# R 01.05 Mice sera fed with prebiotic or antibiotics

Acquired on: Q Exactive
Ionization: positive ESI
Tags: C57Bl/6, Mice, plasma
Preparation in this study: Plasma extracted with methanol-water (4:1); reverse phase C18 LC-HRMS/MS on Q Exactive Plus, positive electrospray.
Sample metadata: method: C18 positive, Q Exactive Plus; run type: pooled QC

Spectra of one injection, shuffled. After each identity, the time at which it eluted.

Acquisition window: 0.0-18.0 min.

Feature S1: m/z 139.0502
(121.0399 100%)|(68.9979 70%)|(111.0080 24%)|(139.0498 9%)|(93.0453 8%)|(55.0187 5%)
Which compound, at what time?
Ion C6H7N2O2+, likely [M+H]+ of C6H6N2O2; structure open. Estimated probability 1.00. Observed at 1.3 min.
Chance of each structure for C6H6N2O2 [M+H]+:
- 2-aminonicotinic acid, Nc1ncccc1C(=O)O 17%
- Urocanic acid, O=C(O)C=Cc1cnc[nH]1 11%
- 2-methanimidoyl-1H-pyrrole-3-carboxylic acid, N=Cc1[nH]ccc1C(=O)O 4%
- 1H-diazepine-4-carboxylic acid, O=C(O)C1=CC=CNN=C1 4%
- 1H-1,4-diazepine-6-carboxylic acid, O=C(O)C1=CNC=CN=C1 4%
- not listed 60%
Assigned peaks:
- 55.0187 C3H3O+ (C3H4N2O lost)
- 68.9979 C3HO2+ (C3H6N2 lost)
- 93.0453 C5H5N2+ (CH2O2 lost)
- 121.0399 C6H5N2O+ (H2O lost)
- 139.0498 C6H7N2O2+ (precursor)

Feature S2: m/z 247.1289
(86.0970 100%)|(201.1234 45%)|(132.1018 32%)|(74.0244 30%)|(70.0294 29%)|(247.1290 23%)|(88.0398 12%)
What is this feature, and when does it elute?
Ion C10H19N2O5+, likely [M+H]+ of C10H18N2O5; structure open. Estimated probability 0.99. Observed at 4.5 min.
Chance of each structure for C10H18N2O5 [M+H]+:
- beta-Aspartylleucine, CC(C)CC(NC(=O)CC(N)C(=O)O)C(=O)O 43%
- Asp-Ile, CCC(C)C(NC(=O)C(N)CC(=O)O)C(=O)O 3%
- not listed 54%
Assigned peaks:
- 70.0294 C3H4NO+ (C7H15NO4 lost)
- 74.0244 C2H4NO2+ (C8H15NO3 lost)
- 86.0970 C5H12N+ (C5H7NO5 lost)
- 88.0398 C3H6NO2+ (C7H13NO3 lost)
- 132.1018 C6H14NO2+ (C4H5NO3 lost)
- 201.1234 C9H17N2O3+ (CH2O2 lost)
- 247.1290 C10H19N2O5+ (precursor)

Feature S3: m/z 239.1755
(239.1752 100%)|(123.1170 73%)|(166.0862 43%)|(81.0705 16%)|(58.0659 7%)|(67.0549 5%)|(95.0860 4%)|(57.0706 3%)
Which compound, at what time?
Ion C13H23N2O2+, likely [M+H]+ of C13H22N2O2; structure open. Estimated probability 0.99. Observed at 4.3 min.
Chance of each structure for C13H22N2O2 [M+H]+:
- 1-(2,2,6,6-tetramethylpiperidin-4-yl)pyrrolidine-2,5-dione, CC1(C)CC(N2C(=O)CCC2=O)CC(C)(C)N1 49%
- 1-(2,2,6,6-tetramethylpiperidin-4-yl)pyrrolidine-2,4-dione, CC1(C)CC(N2CC(=O)CC2=O)CC(C)(C)N1 12%
- 3-(2,2,6,6-tetramethylpiperidin-4-yl)pyrrolidine-2,5-dione, CC1(C)CC(C2CC(=O)NC2=O)CC(C)(C)N1 4%
- not listed 35%
Assigned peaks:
- 57.0706 C4H9+ (C9H14N2O2 lost)
- 58.0659 C3H8N+ (C10H15NO2 lost)
- 67.0549 C5H7+ (C8H16N2O2 lost)
- 81.0705 C6H9+ (C7H14N2O2 lost)
- 95.0860 C7H11+ (C6H12N2O2 lost)
- 123.1170 C9H15+ (C4H8N2O2 lost)
- 166.0862 C9H12NO2+ (C4H11N lost)
- 239.1752 C13H23N2O2+ (precursor)

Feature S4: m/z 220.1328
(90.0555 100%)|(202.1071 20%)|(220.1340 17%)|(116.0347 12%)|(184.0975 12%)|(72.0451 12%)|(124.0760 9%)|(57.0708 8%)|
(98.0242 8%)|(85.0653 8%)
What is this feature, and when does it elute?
Formula C13H17NO2 ([M+H]+), rings plus double bonds: 6. No structure assigned. Observed at 4.5 min.
Assigned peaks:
- 57.0708 C4H9+ (C9H9NO2 lost)
- 72.0451 C3H6NO+ (C10H12O lost)
- 85.0653 C5H9O+ (C8H9NO lost)
- 90.0555 C3H8NO2+ (C10H10 lost)
- 98.0242 C4H4NO2+ (C9H14 lost)
- 124.0760 C7H10NO+ (C6H8O lost)
- 220.1340 C13H18NO2+ (precursor)

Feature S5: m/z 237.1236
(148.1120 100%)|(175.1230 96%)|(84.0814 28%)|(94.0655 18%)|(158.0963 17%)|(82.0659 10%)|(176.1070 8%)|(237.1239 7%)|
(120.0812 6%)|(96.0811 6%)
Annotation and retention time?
Composition C12H17N2O3+; not identified further. Estimated probability 1.00. Observed at 4.5 min.
Chance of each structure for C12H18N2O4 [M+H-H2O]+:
- pyrraline, NC(CCCCn1c(C=O)ccc1CO)C(=O)O 25%
- not listed 75%
Assigned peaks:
- 82.0659 C5H8N+ (C7H9NO3 lost)
- 84.0814 C5H10N+ (C7H7NO3 lost)
- 94.0655 C6H8N+ (C6H9NO3 lost)
- 96.0811 C6H10N+ (C6H7NO3 lost)
- 120.0812 C8H10N+ (C4H7NO3 lost)
- 148.1120 C10H14N+ (C2H3NO3 lost)
- 158.0963 C11H12N+ (CH5NO3 lost)
- 175.1230 C11H15N2+ (CH2O3 lost)
- 176.1070 C11H14NO+ (CH3NO2 lost)
- 237.1239 C12H17N2O3+ (precursor)

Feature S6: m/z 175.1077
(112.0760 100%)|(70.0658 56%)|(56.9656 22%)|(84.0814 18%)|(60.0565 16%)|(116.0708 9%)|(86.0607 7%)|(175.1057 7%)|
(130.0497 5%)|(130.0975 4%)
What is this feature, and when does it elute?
Ion C7H15N2O3+, likely [M+H]+ of C7H14N2O3; structure open. Class: Carboxylic acids and derivatives. Estimated probability 0.82. Observed at 0.9 min.
Assigned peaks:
- 70.0658 C4H8N+ (C3H7NO3 lost)
- 84.0814 C5H10N+ (C2H5NO3 lost)
- 86.0607 C4H8NO+ (C3H7NO2 lost)
- 112.0760 C6H10NO+ (CH5NO2 lost)
- 116.0708 C5H10NO2+ (C2H5NO lost)
- 130.0497 C5H8NO3+ (C2H7N lost)

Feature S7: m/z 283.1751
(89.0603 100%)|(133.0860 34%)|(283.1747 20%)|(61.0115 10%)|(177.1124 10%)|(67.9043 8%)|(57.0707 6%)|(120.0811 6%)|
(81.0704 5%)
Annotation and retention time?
[M+H]+ of C12H26O7: Hexaethylene glycol, OCCOCCOCCOCCOCCOCCO. Class: Organooxygen compounds. Estimated probability 0.90. Observed at 4.7 min.
Chance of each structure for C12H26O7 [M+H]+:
- Hexaethylene glycol, OCCOCCOCCOCCOCCOCCO 90%
- not listed 10%
Assigned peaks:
- 57.0707 C4H9+
- 81.0704 C6H9+
- 89.0603 C4H9O2+ (C8H18O5 lost)
- 133.0860 C6H13O3+ (C6H14O4 lost)
- 177.1124 C8H17O4+ (C4H10O3 lost)
- 283.1747 C12H27O7+ (precursor)

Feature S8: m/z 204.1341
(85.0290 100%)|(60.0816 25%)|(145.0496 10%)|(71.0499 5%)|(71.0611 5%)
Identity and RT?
Tentative composition C8H18N3O3+. Estimated probability 0.58. Observed at 1.4 min.
Assigned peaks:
- 60.0816 C3H10N+ (C5H8N2O3 lost)
- 71.0499 C4H7O+ (C4H11N3O2 lost)
- 71.0611 C3H7N2+ (C5H11NO3 lost)
- 85.0290 C4H5O2+ (C4H13N3O lost)

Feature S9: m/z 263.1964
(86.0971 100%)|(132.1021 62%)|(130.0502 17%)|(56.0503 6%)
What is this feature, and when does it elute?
Composition C12H27N2O4+; not identified further. Class: Carboxylic acids and derivatives. Estimated probability 1.00. Observed at 1.6 min.
Assigned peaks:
- 56.0503 C3H6N+
- 86.0971 C5H12N+ (C7H15NO4 lost)
- 130.0502 C5H8NO3+ (C7H19NO lost)
- 132.1021 C6H14NO2+ (C6H13NO2 lost)

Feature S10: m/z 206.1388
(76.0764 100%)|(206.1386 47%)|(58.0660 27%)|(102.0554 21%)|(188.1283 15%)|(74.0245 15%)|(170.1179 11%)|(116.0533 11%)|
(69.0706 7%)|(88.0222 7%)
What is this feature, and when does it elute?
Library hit: Dexpanthenol; C9H19NO4; [M+H]+; CC(C)(CO)C(O)C(=O)NCCCO. Compound class: Lipids and lipid-like molecules / Fatty Acyls. Observed at 4.5 min.
Assigned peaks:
- 58.0660 C3H8N+ (C6H12O4 lost)
- 69.0706 C5H9+ (C4H11NO4 lost)
- 74.0245 C2H4NO2+ (C7H16O2 lost)
- 76.0764 C3H10NO+ (C6H10O3 lost)
- 102.0554 C4H8NO2+ (C5H12O2 lost)
- 170.1179 C9H16NO2+ (2 H2O lost)
- 188.1283 C9H18NO3+ (H2O lost)
- 206.1386 C9H20NO4+ (precursor)

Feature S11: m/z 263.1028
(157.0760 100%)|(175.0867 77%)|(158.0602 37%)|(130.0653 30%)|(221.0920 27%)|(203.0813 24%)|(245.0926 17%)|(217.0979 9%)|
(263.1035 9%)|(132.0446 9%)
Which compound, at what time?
Ion C13H15N2O4+, likely [M+H]+ of C13H14N2O4; structure open. Estimated probability 0.99. Observed at 4.9 min.
Chance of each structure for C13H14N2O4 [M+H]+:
- CC(=O)N1C(C(=O)O)CC2(O)c3ccccc3NC12 40%
- 2-acetamido-3-(2-oxo-1,3-dihydroindol-3-yl)propanoic acid, CC(=O)NC(CC1C(=O)Nc2ccccc21)C(=O)O 16%
- not listed 44%
Assigned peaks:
- 130.0653 C9H8N+ (C4H7NO4 lost)
- 132.0446 C8H6NO+ (C5H9NO3 lost)
- 157.0760 C10H9N2+ (C3H6O4 lost)
- 158.0602 C10H8NO+ (C3H7NO3 lost)
- 175.0867 C10H11N2O+ (C3H4O3 lost)
- 203.0813 C11H11N2O2+ (C2H4O2 lost)
- 217.0979 C12H13N2O2+ (CH2O2 lost)
- 221.0920 C11H13N2O3+ (C2H2O lost)
- 245.0926 C13H13N2O3+ (H2O lost)
- 263.1035 C13H15N2O4+ (precursor)

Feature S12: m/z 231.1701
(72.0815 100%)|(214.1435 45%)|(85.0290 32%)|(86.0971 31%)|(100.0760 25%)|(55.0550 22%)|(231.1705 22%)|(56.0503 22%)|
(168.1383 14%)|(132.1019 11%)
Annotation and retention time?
Ion C11H23N2O3+, likely [M+H]+ of C11H22N2O3; structure open. Class: Carboxylic acids and derivatives. Estimated probability 0.97. Observed at 4.7 min.
Chance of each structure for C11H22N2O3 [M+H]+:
- Valylleucine, CC(C)CC(NC(=O)C(N)C(C)C)C(=O)O 15%
- ValylIsoleucine, CCC(C)C(NC(=O)C(N)C(C)C)C(=O)O 9%
- not listed 76%
Assigned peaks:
- 55.0550 C4H7+ (C7H16N2O3 lost)
- 56.0503 C3H6N+ (C8H17NO3 lost)
- 72.0815 C4H10N+ (C7H13NO3 lost)
- 85.0290 C4H5O2+ (C7H18N2O lost)
- 86.0971 C5H12N+ (C6H11NO3 lost)
- 100.0760 C5H10NO+ (C6H13NO2 lost)
- 132.1019 C6H14NO2+ (C5H9NO lost)
- 168.1383 C10H18NO+ (CH5NO2 lost)
- 231.1705 C11H23N2O3+ (precursor)

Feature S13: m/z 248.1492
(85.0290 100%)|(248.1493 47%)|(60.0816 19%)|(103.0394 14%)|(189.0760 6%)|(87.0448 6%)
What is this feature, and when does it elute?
Lipid: CAR 4:0;O (C11H21NO5, [M+H]+). Observed at 1.3 min.
Assigned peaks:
- 60.0816 C3H10N+ (C8H12O5 lost)
- 85.0290 C4H5O2+ (C7H17NO3 lost)
- 87.0448 C4H7O2+ (C7H15NO3 lost)
- 103.0394 C4H7O3+ (C7H15NO2 lost)
- 189.0760 C8H13O5+ (C3H9N lost)
- 248.1493 C11H22NO5+ (precursor)

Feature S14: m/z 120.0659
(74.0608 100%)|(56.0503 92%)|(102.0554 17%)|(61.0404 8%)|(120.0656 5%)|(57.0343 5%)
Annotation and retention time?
Ion C4H10NO3+, likely [M+H]+ of C4H9NO3; structure open. Class: Carboxylic acids and derivatives. Estimated probability 1.00. Observed at 0.8 min.
Chance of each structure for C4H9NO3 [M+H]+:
- threonine, CC(O)C(N)C(=O)O 16%
- not listed 84%
Assigned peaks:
- 56.0503 C3H6N+ (CH2O2 + H2O lost)
- 57.0343 C3H5O+ (CH5NO2 lost)
- 74.0608 C3H8NO+ (CH2O2 lost)
- 102.0554 C4H8NO2+ (H2O lost)
- 120.0656 C4H10NO3+ (precursor)

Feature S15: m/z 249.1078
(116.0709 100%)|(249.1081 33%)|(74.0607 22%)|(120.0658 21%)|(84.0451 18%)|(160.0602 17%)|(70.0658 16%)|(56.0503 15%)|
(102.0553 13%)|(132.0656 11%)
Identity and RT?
Ion C9H17N2O6+, likely [M+H]+ of C9H16N2O6; structure open. Class: Carboxylic acids and derivatives. Estimated probability 0.96. Observed at 1.0 min.
Chance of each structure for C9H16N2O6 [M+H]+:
- 2-[2-[bis(carboxymethyl)amino]ethyl-methylamino]acetic acid, CN(CCN(CC(=O)O)CC(=O)O)CC(=O)O 49%
- CC(NCCN(CC(=O)O)CC(=O)O)C(=O)O (in silico) 6%
- not listed 45%
Assigned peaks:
- 56.0503 C3H6N+ (C6H11NO6 lost)
- 70.0658 C4H8N+ (C5H9NO6 lost)
- 74.0607 C3H8NO+ (C6H9NO5 lost)
- 84.0451 C4H6NO+ (C5H11NO5 lost)
- 102.0553 C4H8NO2+ (C5H9NO4 lost)
- 116.0709 C5H10NO2+ (C4H7NO4 lost)
- 120.0658 C4H10NO3+ (C5H7NO3 lost)
- 132.0656 C5H10NO3+ (C4H7NO3 lost)
- 160.0602 C6H10NO4+ (C3H7NO2 lost)
- 249.1081 C9H17N2O6+ (precursor)

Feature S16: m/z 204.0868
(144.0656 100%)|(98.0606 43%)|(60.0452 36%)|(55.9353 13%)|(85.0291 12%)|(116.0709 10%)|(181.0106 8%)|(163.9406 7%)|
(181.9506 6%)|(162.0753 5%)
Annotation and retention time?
Ion C8H14NO5+, likely [M+H]+ of C8H13NO5; structure open. Class: Carboxylic acids and derivatives. Estimated probability 0.95. Observed at 3.3 min.
Chance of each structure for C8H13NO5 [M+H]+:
- 2-[acetyl(methyl)amino]pentanedioic acid, CC(=O)N(C)C(CCC(=O)O)C(=O)O 9%
- N2-Acetyl-aminoadipate, CC(=O)NC(CCCC(=O)O)C(=O)O 8%
- not listed 83%
Assigned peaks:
- 60.0452 C2H6NO+ (C6H8O4 lost)
- 85.0291 C4H5O2+ (C4H9NO3 lost)
- 98.0606 C5H8NO+ (C3H6O4 lost)
- 116.0709 C5H10NO2+ (C3H4O3 lost)
- 144.0656 C6H10NO3+ (C2H4O2 lost)

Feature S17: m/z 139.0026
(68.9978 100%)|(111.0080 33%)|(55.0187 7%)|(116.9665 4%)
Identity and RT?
Composition C6H3O4+; not identified further. Estimated probability 1.00. Observed at 1.5 min.
Chance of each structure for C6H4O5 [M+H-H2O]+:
- 2-hydroxy-6-oxopyran-4-carboxylic acid, O=C(O)c1cc(O)oc(=O)c1 5%
- 4-hydroxy-6-oxopyran-3-carboxylic acid, O=C(O)c1coc(=O)cc1O 5%
- 4-hydroxy-6-oxopyran-2-carboxylic acid, O=C(O)c1cc(O)cc(=O)o1 4%
- not listed 86%
Assigned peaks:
- 55.0187 C3H3O+ (C3O3 lost)
- 68.9978 C3HO2+ (C3H2O2 lost)
- 111.0080 C5H3O3+ (CO lost)

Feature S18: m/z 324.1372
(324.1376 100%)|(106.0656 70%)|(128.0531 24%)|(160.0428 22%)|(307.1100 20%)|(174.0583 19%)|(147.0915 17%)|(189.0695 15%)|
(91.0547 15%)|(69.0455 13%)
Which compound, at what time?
Composition C15H22N3O3S+; not identified further. Estimated probability 1.00. Observed at 4.6 min.
Assigned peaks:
- 69.0455 C3H5N2+
- 91.0547 C7H7+
- 106.0656 C7H8N+
- 128.0531 C6H10NS+ (C9H12N2O3 lost)
- 147.0915 C9H11N2+ (C6H11NO3S lost)
- 160.0428 C6H10NO2S+ (C9H12N2O lost)
- 174.0583 C7H12NO2S+ (C8H10N2O lost)
- 189.0695 C7H13N2O2S+ (C8H9NO lost)
- 324.1376 C15H22N3O3S+ (precursor)

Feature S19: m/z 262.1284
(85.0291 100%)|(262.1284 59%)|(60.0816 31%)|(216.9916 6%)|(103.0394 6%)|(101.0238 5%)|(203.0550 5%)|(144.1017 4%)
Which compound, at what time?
C11H19NO6, seen as [M+H]+: CAR 4:1;O2. Observed at 1.3 min.
Assigned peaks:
- 60.0816 C3H10N+
- 85.0291 C4H5O2+ (C7H15NO4 lost)
- 101.0238 C4H5O3+ (C7H15NO3 lost)
- 103.0394 C4H7O3+ (C7H13NO3 lost)
- 144.1017 C7H14NO2+ (C4H6O4 lost)
- 203.0550 C8H11O6+ (C3H9N lost)
- 262.1284 C11H20NO6+ (precursor)
